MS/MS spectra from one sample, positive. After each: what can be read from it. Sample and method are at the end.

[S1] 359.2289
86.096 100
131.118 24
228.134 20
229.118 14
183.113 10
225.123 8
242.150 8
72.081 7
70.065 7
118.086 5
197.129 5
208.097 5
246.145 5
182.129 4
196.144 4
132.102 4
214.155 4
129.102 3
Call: Ion C16H31N4O5+, likely [M+H]+ of C16H30N4O5; structure open. tR 2.8 min.
Peaks:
  70.065 = C4H8N+
  72.081 = C4H10N+
  86.096 = C5H12N+
  118.086 = C5H12NO2+
  131.118 = C6H15N2O+
  183.113 = C9H15N2O2+
  197.129 = C10H17N2O2+
  225.123 = C11H17N2O3+
  228.134 = C10H18N3O3+
  229.118 = C10H17N2O4+
  242.150 = C11H20N3O3+
  246.145 = C10H20N3O4+
Ranked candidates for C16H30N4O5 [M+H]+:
  Ile-Gln-Val, CCC(C)C(N)C(=O)NC(CCC(N)=O)C(=O)NC(C(=O)O)C(C)C: 19%
  Leu-Gln-Val, CC(C)CC(N)C(=O)NC(CCC(N)=O)C(=O)NC(C(=O)O)C(C)C: 11%
  something else: 70%

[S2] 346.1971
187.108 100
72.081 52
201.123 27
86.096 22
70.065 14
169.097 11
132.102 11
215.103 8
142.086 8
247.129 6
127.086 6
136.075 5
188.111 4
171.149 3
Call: Ion C15H28N3O6+, likely [M+H]+ of C15H27N3O6; structure open. tR 3.0 min.
Peaks:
  70.065 = C4H8N+
  72.081 = C4H10N+
  86.096 = C5H12N+
  127.086 = C6H11N2O+
  132.102 = C6H14NO2+
  136.075 = C8H10NO+
  142.086 = C7H12NO2+
  169.097 = C8H13N2O2+
  187.108 = C8H15N2O3+
  201.123 = C9H17N2O3+
  215.103 = C9H15N2O4+
  247.129 = C10H19N2O5+
Ranked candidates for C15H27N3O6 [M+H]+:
  Val-Asp-Ile, CCC(C)C(NC(=O)C(CC(=O)O)NC(=O)C(N)C(C)C)C(=O)O: 9%
  Val-Asp-Leu, CC(C)CC(NC(=O)C(CC(=O)O)NC(=O)C(N)C(C)C)C(=O)O: 7%
  something else: 84%

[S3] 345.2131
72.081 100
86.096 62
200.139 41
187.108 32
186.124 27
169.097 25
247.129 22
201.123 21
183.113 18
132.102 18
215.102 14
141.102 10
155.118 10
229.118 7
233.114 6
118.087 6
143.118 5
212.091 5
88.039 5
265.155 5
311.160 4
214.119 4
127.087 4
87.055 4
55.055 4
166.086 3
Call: Ion C15H29N4O5+, likely [M+H]+ of C15H28N4O5; structure open. tR 2.9 min.
Peaks:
  72.081 = C4H10N+
  86.096 = C5H12N+
  88.039 = C3H6NO2+
  118.087 = C5H12NO2+
  132.102 = C6H14NO2+
  141.102 = C7H13N2O+
  143.118 = C7H15N2O+
  155.118 = C8H15N2O+
  169.097 = C8H13N2O2+
  183.113 = C9H15N2O2+
  186.124 = C8H16N3O2+
  187.108 = C8H15N2O3+
  200.139 = C9H18N3O2+
  201.123 = C9H17N2O3+
  212.091 = C10H14NO4+
  215.102 = C9H15N2O4+
  229.118 = C10H17N2O4+
  233.114 = C9H17N2O5+
  247.129 = C10H19N2O5+
  265.155 = C14H21N2O3+

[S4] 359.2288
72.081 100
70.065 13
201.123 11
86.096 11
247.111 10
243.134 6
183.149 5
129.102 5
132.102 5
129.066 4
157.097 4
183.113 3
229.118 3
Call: Ion C16H31N4O5+, likely [M+H]+ of C16H30N4O5; structure open. tR 3.0 min.
Peaks:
  70.065 = C4H8N+
  72.081 = C4H10N+
  86.096 = C5H12N+
  129.066 = C5H9N2O2+
  129.102 = C6H13N2O+
  132.102 = C6H14NO2+
  183.149 = C10H19N2O+
  201.123 = C9H17N2O3+
  243.134 = C11H19N2O4+

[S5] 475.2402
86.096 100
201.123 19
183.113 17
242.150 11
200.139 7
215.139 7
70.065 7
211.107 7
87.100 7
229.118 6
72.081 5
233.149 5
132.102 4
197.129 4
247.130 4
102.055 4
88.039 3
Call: Composition C20H35N4O9+; not identified further. tR 3.1 min.
Peaks:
  70.065 = C4H8N+
  72.081 = C4H10N+
  86.096 = C5H12N+
  132.102 = C6H14NO2+
  183.113 = C9H15N2O2+
  197.129 = C10H17N2O2+
  200.139 = C9H18N3O2+
  201.123 = C9H17N2O3+
  211.107 = C10H15N2O3+
  215.139 = C10H19N2O3+
  229.118 = C10H17N2O4+
  233.149 = C10H21N2O4+
  242.150 = C11H20N3O3+

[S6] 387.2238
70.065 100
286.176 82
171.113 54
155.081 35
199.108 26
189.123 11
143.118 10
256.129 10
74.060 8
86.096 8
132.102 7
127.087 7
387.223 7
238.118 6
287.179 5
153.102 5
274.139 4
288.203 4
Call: Ion C17H31N4O6+, likely [M+H]+ of C17H30N4O6; structure open. tR 2.8 min.
Peaks:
  70.065 = C4H8N+
  74.060 = C3H8NO+
  86.096 = C5H12N+
  127.087 = C6H11N2O+
  132.102 = C6H14NO2+
  143.118 = C7H15N2O+
  153.102 = C8H13N2O+
  155.081 = C7H11N2O2+
  171.113 = C8H15N2O2+
  189.123 = C8H17N2O3+
  199.108 = C9H15N2O3+
  238.118 = C11H16N3O3+
  256.129 = C11H18N3O4+
  286.176 = C13H24N3O4+
  387.223 = C17H31N4O6+ (precursor)
Ranked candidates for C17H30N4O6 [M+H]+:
  CC(NC(=O)C1CCCN1C(=O)C(N)C(C)O)C(=O)NC(C(=O)O)C(C)C (in silico): 20%
  something else: 80%

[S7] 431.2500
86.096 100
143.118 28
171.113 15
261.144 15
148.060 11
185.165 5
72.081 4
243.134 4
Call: Ion C19H35N4O7+, likely [M+H]+ of C19H34N4O7; structure open. Likely class: Polypeptides. tR 2.9 min.
Peaks:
  72.081 = C4H10N+
  86.096 = C5H12N+
  143.118 = C7H15N2O+
  148.060 = C5H10NO4+
  171.113 = C8H15N2O2+
  185.165 = C10H21N2O+
  243.134 = C11H19N2O4+
  261.144 = C11H21N2O5+

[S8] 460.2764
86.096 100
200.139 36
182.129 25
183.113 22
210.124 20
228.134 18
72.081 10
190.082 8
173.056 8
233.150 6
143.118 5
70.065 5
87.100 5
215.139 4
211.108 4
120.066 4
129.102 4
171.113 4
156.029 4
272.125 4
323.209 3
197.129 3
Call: Ion C20H38N5O7+, likely [M+H]+ of C20H37N5O7; structure open. tR 2.6 min.
Peaks:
  70.065 = C4H8N+
  72.081 = C4H10N+
  86.096 = C5H12N+
  120.066 = C4H10NO3+
  129.102 = C6H13N2O+
  143.118 = C7H15N2O+
  173.056 = C6H9N2O4+
  182.129 = C9H16N3O+
  183.113 = C9H15N2O2+
  190.082 = C6H12N3O4+
  200.139 = C9H18N3O2+
  210.124 = C10H16N3O2+
  211.108 = C10H15N2O3+
  215.139 = C10H19N2O3+
  228.134 = C10H18N3O3+
  233.150 = C10H21N2O4+
Ranked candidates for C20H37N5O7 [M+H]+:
  CCC(C)C(NC(=O)C(NC(=O)C(N)CCC(N)=O)C(C)C)C(=O)NC(C(=O)O)C(C)O (in silico): 12%
  CC(C)CC(NC(=O)C(NC(=O)C(N)CCC(N)=O)C(C)C)C(=O)NC(C(=O)O)C(C)O (in silico): 4%
  something else: 84%

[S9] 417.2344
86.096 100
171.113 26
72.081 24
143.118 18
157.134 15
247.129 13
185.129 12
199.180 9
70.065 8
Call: Ion C18H33N4O7+, likely [M+H]+ of C18H32N4O7; structure open. Likely class: Polypeptides. tR 2.7 min.
Peaks:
  70.065 = C4H8N+
  72.081 = C4H10N+
  86.096 = C5H12N+
  143.118 = C7H15N2O+
  157.134 = C8H17N2O+
  171.113 = C8H15N2O2+
  185.129 = C9H17N2O2+
  199.180 = C11H23N2O+
  247.129 = C10H19N2O5+

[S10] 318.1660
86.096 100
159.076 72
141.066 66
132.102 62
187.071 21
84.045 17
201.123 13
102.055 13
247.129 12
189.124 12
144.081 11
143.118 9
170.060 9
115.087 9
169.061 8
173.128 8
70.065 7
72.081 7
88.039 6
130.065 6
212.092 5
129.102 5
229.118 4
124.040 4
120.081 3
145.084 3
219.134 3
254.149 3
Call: Ion C13H24N3O6+, likely [M+H]+ of C13H23N3O6; structure open. tR 2.6 min.
Peaks:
  70.065 = C4H8N+
  72.081 = C4H10N+
  84.045 = C4H6NO+
  86.096 = C5H12N+
  88.039 = C3H6NO2+
  102.055 = C4H8NO2+
  115.087 = C5H11N2O+
  124.040 = C6H6NO2+
  129.102 = C6H13N2O+
  130.065 = C9H8N+
  132.102 = C6H14NO2+
  141.066 = C6H9N2O2+
  143.118 = C7H15N2O+
  144.081 = C10H10N+
  159.076 = C6H11N2O3+
  169.061 = C7H9N2O3+
  170.060 = C11H8NO+
  173.128 = C8H17N2O2+
  187.071 = C7H11N2O4+
  189.124 = C8H17N2O3+
  201.123 = C9H17N2O3+
  212.092 = C10H14NO4+
  229.118 = C10H17N2O4+
  247.129 = C10H19N2O5+

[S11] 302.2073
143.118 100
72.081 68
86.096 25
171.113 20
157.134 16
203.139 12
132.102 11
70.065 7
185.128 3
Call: Ion C14H28N3O4+, likely [M+H]+ of C14H27N3O4; structure open. tR 3.0 min.
Peaks:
  70.065 = C4H8N+
  72.081 = C4H10N+
  86.096 = C5H12N+
  132.102 = C6H14NO2+
  143.118 = C7H15N2O+
  157.134 = C8H17N2O+
  171.113 = C8H15N2O2+
  203.139 = C9H19N2O3+
Ranked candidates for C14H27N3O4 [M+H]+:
  Ala-Val-Ile, CCC(C)C(NC(=O)C(NC(=O)C(C)N)C(C)C)C(=O)O: 18%
  Ala-Val-Leu, CC(C)CC(NC(=O)C(NC(=O)C(C)N)C(C)C)C(=O)O: 12%
  something else: 70%

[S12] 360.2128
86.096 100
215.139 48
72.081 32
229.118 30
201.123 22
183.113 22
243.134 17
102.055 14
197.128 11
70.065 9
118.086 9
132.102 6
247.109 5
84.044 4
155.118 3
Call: Ion C16H30N3O6+, likely [M+H]+ of C16H29N3O6; structure open. tR 2.9 min.
Peaks:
  70.065 = C4H8N+
  72.081 = C4H10N+
  84.044 = C4H6NO+
  86.096 = C5H12N+
  102.055 = C4H8NO2+
  118.086 = C5H12NO2+
  132.102 = C6H14NO2+
  183.113 = C9H15N2O2+
  197.128 = C10H17N2O2+
  201.123 = C9H17N2O3+
  215.139 = C10H19N2O3+
  229.118 = C10H17N2O4+
  243.134 = C11H19N2O4+
Ranked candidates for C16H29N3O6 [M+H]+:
  Ile-Glu-Val, CCC(C)C(N)C(=O)NC(CCC(=O)O)C(=O)NC(C(=O)O)C(C)C: 43%
  Leu-Glu-Val, CC(C)CC(N)C(=O)NC(CCC(=O)O)C(=O)NC(C(=O)O)C(C)C: 9%
  something else: 48%

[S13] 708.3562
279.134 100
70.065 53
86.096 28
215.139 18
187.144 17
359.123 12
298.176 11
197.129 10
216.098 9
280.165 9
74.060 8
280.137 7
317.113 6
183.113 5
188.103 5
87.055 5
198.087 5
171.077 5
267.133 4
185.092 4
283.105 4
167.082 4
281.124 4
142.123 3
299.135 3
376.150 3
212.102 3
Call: Composition C32H50N7O11+; not identified further. This ion alone may not settle the call. tR 2.8 min.
Peaks:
  70.065 = C4H8N+
  74.060 = C3H8NO+
  86.096 = C5H12N+
  87.055 = C3H7N2O+
  171.077 = C7H11N2O3+
  183.113 = C9H15N2O2+
  185.092 = C8H13N2O3+
  187.144 = C9H19N2O2+
  188.103 = C7H14N3O3+
  197.129 = C10H17N2O2+
  198.087 = C8H12N3O3+
  215.139 = C10H19N2O3+
  216.098 = C8H14N3O4+
  279.134 = C14H19N2O4+
  280.165 = C14H22N3O3+
  298.176 = C14H24N3O4+
  317.113 = C16H17N2O5+
  359.123 = C18H19N2O6+

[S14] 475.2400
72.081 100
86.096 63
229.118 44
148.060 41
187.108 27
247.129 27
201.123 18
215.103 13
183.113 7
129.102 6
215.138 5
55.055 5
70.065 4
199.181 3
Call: Composition C20H35N4O9+; not identified further. tR 2.6 min.
Peaks:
  55.055 = C4H7+
  72.081 = C4H10N+
  86.096 = C5H12N+
  129.102 = C6H13N2O+
  148.060 = C5H10NO4+
  183.113 = C9H15N2O2+
  187.108 = C8H15N2O3+
  201.123 = C9H17N2O3+
  215.103 = C9H15N2O4+
  229.118 = C10H17N2O4+
  247.129 = C10H19N2O5+

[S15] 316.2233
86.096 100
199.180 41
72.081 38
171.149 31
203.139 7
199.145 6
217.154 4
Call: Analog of H-Leu-Ile-OH (CCC(C)C(NC(=O)C(N)CC(C)C)C(=O)O); mass difference +71.0371, +C3H5NO. Likely C15H29N3O4, observed as [M+H]+. Treat the relationship as a lead only. tR 2.8 min.
Peaks:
  72.081 = C4H10N+
  86.096 = C5H12N+
  199.180 = C11H23N2O+
  203.139 = C9H19N2O3+
  217.154 = C10H21N2O3+

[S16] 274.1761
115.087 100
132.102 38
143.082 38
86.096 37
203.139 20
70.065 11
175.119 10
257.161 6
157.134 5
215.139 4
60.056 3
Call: Ion C12H24N3O4+, likely [M+H]+ of C12H23N3O4; structure open. tR 2.6 min.
Peaks:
  70.065 = C4H8N+
  86.096 = C5H12N+
  115.087 = C5H11N2O+
  132.102 = C6H14NO2+
  143.082 = C6H11N2O2+
  157.134 = C8H17N2O+
  203.139 = C9H19N2O3+
Ranked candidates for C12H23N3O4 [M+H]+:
  Ala-Ala-Leu, CC(C)CC(NC(=O)C(C)NC(=O)C(C)N)C(=O)O: 19%
  Ala-Ala-Ile, CCC(C)C(NC(=O)C(C)NC(=O)C(C)N)C(=O)O: 14%
  something else: 67%

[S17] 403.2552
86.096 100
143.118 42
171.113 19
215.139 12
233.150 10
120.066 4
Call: Ion C18H35N4O6+, likely [M+H]+ of C18H34N4O6; structure open. tR 3.0 min.
Peaks:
  86.096 = C5H12N+
  120.066 = C4H10NO3+
  143.118 = C7H15N2O+
  171.113 = C8H15N2O2+
  215.139 = C10H19N2O3+
  233.150 = C10H21N2O4+

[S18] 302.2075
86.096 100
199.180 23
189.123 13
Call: Ion C14H28N3O4+, likely [M+H]+ of C14H27N3O4; structure open. tR 2.7 min.
Peaks:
  86.096 = C5H12N+
  189.123 = C8H17N2O3+
  199.180 = C11H23N2O+

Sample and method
Organism listed for the study: Mammalia
MS platform: Q Exactive
Preparation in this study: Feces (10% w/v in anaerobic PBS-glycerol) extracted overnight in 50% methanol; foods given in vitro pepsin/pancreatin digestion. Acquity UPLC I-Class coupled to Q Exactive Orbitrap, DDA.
Extract: 50% methanol
Method: LC-MS/MS, Q Exactive, DDA
Material: in vitro digested food
Dataset: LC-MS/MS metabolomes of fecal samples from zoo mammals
